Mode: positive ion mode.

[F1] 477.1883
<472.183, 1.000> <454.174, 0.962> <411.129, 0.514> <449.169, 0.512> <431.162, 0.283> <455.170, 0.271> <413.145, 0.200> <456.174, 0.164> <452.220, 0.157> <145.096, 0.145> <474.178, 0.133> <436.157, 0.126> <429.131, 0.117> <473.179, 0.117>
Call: Not annotated. Retention 6.0 min.

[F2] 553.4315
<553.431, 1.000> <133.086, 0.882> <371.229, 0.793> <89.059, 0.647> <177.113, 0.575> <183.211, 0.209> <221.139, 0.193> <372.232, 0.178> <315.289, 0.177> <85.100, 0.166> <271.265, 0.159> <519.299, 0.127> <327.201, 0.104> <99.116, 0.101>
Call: C29H61O9+; most likely C29H60O9 as [M+H]+. No structure assigned. Likely class: Organooxygen compounds. Retention 6.5 min.
Candidates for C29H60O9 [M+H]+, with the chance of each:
- CCCCCCCCCCCCCOCCOCCOCCOCCOCCOCCOCCOCCO (0.36)
- CC(C)CCCCCCCCCCOCCOCCOCCOCCOCCOCCOCCOCCO (0.05)
- something else (0.59)
Annotated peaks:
- 99.116 C7H15+
- 133.086 C6H13O3+
- 177.113 C8H17O4+
- 183.211 C13H27+
- 221.139 C10H21O5+
- 315.289 C19H39O3+
- 327.201 C14H31O8+
- 371.229 C16H35O9+
- 553.431 C29H61O9+ precursor

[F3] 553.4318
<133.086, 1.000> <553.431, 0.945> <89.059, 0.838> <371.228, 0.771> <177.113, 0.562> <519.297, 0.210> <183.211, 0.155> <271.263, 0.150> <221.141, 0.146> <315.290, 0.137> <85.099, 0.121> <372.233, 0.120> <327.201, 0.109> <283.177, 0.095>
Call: C29H61O9+; most likely C29H60O9 as [M+H]+. No structure assigned. Retention 6.6 min.
Candidates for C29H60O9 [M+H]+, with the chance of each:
- CCCCCCCCCCCCCOCCOCCOCCOCCOCCOCCOCCOCCO (0.36)
- CC(C)CCCCCCCCCCOCCOCCOCCOCCOCCOCCOCCOCCO (0.05)
- something else (0.59)
Annotated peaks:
- 89.059 C4H9O2+
- 133.086 C6H13O3+
- 177.113 C8H17O4+
- 183.211 C13H27+
- 271.263 C17H35O2+
- 315.290 C19H39O3+
- 327.201 C14H31O8+
- 371.228 C16H35O9+
- 553.431 C29H61O9+ precursor

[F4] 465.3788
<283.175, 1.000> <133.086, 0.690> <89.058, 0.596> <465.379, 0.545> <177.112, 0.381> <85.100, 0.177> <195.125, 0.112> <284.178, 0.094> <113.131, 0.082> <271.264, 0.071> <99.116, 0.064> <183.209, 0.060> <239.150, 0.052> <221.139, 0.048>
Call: C25H53O7+; most likely C25H52O7 as [M+H]+. No structure assigned. Retention 6.6 min.
Candidates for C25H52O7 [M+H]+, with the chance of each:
- CCCCCCCCCCCCCOCCOCCOCCOCCOCCOCCO (0.34)
- CC(C)CCCCCCCCCCOCCOCCOCCOCCOCCOCCO (0.13)
- something else (0.53)
Annotated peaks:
- 99.116 C7H15+
- 239.150 C10H23O6+
- 271.264 C17H35O2+
- 283.175 C12H27O7+
- 465.379 C25H53O7+ precursor

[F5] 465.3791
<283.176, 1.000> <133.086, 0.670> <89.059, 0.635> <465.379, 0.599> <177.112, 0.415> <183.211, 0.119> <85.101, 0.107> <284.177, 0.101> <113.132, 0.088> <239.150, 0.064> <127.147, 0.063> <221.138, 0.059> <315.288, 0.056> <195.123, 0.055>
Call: C25H53O7+; most likely C25H52O7 as [M+H]+. No structure assigned. Retention 6.6 min.
Candidates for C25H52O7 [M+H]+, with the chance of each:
- CCCCCCCCCCCCCOCCOCCOCCOCCOCCOCCO (0.34)
- CC(C)CCCCCCCCCCOCCOCCOCCOCCOCCOCCO (0.13)
- something else (0.53)
Annotated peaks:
- 85.101 C6H13+
- 113.132 C8H17+
- 183.211 C13H27+
- 195.123 C8H19O5+
- 239.150 C10H23O6+
- 283.176 C12H27O7+
- 315.288 C19H39O3+
- 465.379 C25H53O7+ precursor

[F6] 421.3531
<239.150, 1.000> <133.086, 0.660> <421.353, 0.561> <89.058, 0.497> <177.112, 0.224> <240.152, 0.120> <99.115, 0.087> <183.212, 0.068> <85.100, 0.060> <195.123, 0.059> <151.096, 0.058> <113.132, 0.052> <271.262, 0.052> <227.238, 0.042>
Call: C23H49O6+; most likely C23H48O6 as [M+H]+. No structure assigned. Retention 6.6 min.
Candidates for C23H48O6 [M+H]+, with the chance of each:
- 2-[2-[2-[2-(2-tridecoxyethoxy)ethoxy]ethoxy]ethoxy]ethanol, CCCCCCCCCCCCCOCCOCCOCCOCCOCCO (0.46)
- CC(C)CC(C)CC(C)CC(C)COCCOCCOCCOCCOCCO (0.04)
- CC(C)CC(C)CCCC(C)CCOCCOCCOCCOCCOCCO (0.03)
- something else (0.47)
Annotated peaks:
- 85.100 C6H13+
- 113.132 C8H17+
- 151.096 C6H15O4+
- 183.212 C13H27+
- 195.123 C8H19O5+
- 239.150 C10H23O6+
- 271.262 C17H35O2+
- 421.353 C23H49O6+ precursor

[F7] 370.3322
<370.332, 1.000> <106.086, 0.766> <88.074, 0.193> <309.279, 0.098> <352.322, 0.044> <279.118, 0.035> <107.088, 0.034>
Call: [M+H]+ of FA 18:1 amide of diethanolamine, C22H43NO3. Retention 6.6 min.
Annotated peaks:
- 106.086 C4H12NO2+
- 309.279 C20H37O2+ (C2H7NO lost)
- 352.322 C22H42NO2+ (H2O lost)
- 370.332 C22H44NO3+ precursor

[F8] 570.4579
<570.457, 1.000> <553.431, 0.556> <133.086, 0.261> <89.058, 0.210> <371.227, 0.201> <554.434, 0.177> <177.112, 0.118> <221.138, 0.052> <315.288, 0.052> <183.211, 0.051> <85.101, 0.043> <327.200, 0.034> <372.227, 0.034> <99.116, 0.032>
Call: C29H64NO9+; most likely C29H60O9 as [M+NH4]+. No structure assigned. Retention 6.7 min.
Candidates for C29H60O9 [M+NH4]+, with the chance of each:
- CCCCCCCCCCCCCOCCOCCOCCOCCOCCOCCOCCOCCO (0.33)
- CC(C)CCCCCCCCCCOCCOCCOCCOCCOCCOCCOCCOCCO (0.07)
- something else (0.60)
Annotated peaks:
- 85.101 C6H13+
- 99.116 C7H15+
- 133.086 C6H13O3+
- 177.112 C8H17O4+
- 183.211 C13H27+
- 221.138 C10H21O5+
- 371.227 C16H35O9+
- 553.431 C29H61O9+ (NH3 lost)
- 570.457 C29H64NO9+ precursor

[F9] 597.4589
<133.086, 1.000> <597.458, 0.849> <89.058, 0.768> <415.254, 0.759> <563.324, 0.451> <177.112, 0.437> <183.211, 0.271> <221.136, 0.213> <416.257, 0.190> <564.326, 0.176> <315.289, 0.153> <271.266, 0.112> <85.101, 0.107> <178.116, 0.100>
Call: C31H65O10+; most likely C31H64O10 as [M+H]+. No structure assigned. Likely class: Organooxygen compounds. Retention 6.7 min.
Candidates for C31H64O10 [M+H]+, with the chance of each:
- CCCCCCCCCCCCCOCCOCCOCCOCCOCCOCCOCCOCCOCCO (0.20)
- something else (0.80)
Annotated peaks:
- 85.101 C6H13+
- 133.086 C6H13O3+
- 177.112 C8H17O4+
- 183.211 C13H27+
- 315.289 C19H39O3+
- 415.254 C18H39O10+
- 597.458 C31H65O10+ precursor

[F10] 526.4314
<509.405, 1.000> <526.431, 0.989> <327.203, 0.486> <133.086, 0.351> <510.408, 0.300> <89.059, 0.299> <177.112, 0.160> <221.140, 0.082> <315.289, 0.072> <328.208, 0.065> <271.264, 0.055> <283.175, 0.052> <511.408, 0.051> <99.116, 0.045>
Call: C27H60NO8+; most likely C27H56O8 as [M+NH4]+. No structure assigned. Likely class: Organooxygen compounds. Retention 6.7 min.
Candidates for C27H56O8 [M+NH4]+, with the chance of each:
- CCCCCCCCCCCCCOCCOCCOCCOCCOCCOCCOCCO (0.23)
- CC(C)CCCCCCCCCCOCCOCCOCCOCCOCCOCCOCCO (0.16)
- something else (0.61)
Annotated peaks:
- 99.116 C7H15+
- 271.264 C17H35O2+
- 283.175 C12H27O7+
- 327.203 C14H31O8+
- 509.405 C27H57O8+ (NH3 lost)
- 526.431 C27H60NO8+ precursor

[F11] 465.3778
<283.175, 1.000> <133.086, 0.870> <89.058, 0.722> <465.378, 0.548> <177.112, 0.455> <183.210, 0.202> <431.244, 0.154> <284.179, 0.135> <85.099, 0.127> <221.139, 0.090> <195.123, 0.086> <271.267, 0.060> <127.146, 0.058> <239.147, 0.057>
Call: C25H53O7+; most likely C25H52O7 as [M+H]+. No structure assigned. Retention 6.7 min.
Candidates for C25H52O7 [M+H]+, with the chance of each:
- CCCCCCCCCCCCCOCCOCCOCCOCCOCCOCCO (0.34)
- CC(C)CCCCCCCCCCOCCOCCOCCOCCOCCOCCO (0.13)
- something else (0.53)
Annotated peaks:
- 183.210 C13H27+
- 195.123 C8H19O5+
- 283.175 C12H27O7+
- 465.378 C25H53O7+ precursor

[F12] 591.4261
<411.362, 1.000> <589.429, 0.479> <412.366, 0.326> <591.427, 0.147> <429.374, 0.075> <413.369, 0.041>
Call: C35H59O7+; most likely C35H58O7 as [M+H]+. No structure assigned. Retention 7.1 min.
Candidates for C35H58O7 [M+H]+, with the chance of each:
- CCC(CCC(C)C1CCC2C3C(=O)C=C4CC(OC5OC(CO)C(O)C(O)C5O)CCC4(C)C3CCC12C)C(C)C (0.47)
- something else (0.53)
Annotated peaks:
- 411.362 C29H47O+
- 429.374 C29H49O2+
- 591.427 C35H59O7+ precursor

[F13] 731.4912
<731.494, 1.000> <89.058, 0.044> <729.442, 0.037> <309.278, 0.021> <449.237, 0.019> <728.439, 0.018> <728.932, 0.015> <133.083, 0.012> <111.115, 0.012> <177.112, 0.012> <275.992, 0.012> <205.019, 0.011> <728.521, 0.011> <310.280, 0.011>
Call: Unknown. Retention 7.2 min.

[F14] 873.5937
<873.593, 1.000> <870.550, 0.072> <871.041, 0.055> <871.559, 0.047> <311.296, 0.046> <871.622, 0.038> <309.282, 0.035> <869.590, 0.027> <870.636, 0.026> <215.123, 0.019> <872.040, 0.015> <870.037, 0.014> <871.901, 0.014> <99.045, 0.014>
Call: Unassigned. Retention 8.2 min.

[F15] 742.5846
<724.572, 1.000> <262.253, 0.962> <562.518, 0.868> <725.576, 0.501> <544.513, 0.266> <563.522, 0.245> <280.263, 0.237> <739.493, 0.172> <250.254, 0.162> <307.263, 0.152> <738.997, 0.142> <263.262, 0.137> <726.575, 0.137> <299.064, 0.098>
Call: C42H80NO9+; most likely C42H79NO9 as [M+H]+. No structure assigned. Retention 8.9 min.
Annotated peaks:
- 262.253 C18H32N+
- 280.263 C18H34NO+
- 307.263 C20H35O2+
- 562.518 C36H68NO3+
- 724.572 C42H78NO8+ (H2O lost)

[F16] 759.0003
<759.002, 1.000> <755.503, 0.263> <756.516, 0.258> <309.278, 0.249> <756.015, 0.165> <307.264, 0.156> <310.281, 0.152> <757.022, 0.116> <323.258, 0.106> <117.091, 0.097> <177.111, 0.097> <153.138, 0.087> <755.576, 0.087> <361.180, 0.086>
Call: Not annotated. Retention 9.0 min.

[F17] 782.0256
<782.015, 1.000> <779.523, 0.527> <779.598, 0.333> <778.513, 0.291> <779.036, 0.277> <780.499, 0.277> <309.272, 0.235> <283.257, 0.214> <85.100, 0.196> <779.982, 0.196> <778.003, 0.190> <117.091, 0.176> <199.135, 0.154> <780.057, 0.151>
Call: No annotation. Retention 9.2 min.

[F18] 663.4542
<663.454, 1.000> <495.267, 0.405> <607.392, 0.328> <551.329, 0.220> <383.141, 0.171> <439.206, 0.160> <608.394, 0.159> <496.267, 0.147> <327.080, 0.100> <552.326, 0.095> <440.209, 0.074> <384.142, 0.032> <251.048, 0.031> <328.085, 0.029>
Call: Neutral formula C42H63O4P ([M+H]+); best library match Tris(2,4-di-tert-butylphenyl)phosphate, SMILES CC(C)(C)c1cc(C(C)(C)C)ccc1OP(=O)(Oc1ccc(C(C)(C)C)cc1C(C)(C)C)Oc1ccc(C(C)(C)C)cc1C(C)(C)C. Retention 10.1 min.
Annotated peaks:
- 383.141 C22H24O4P+
- 495.267 C30H40O4P+
- 551.329 C34H48O4P+
- 607.392 C38H56O4P+ (C4H8 lost)
- 663.454 C42H64O4P+ precursor
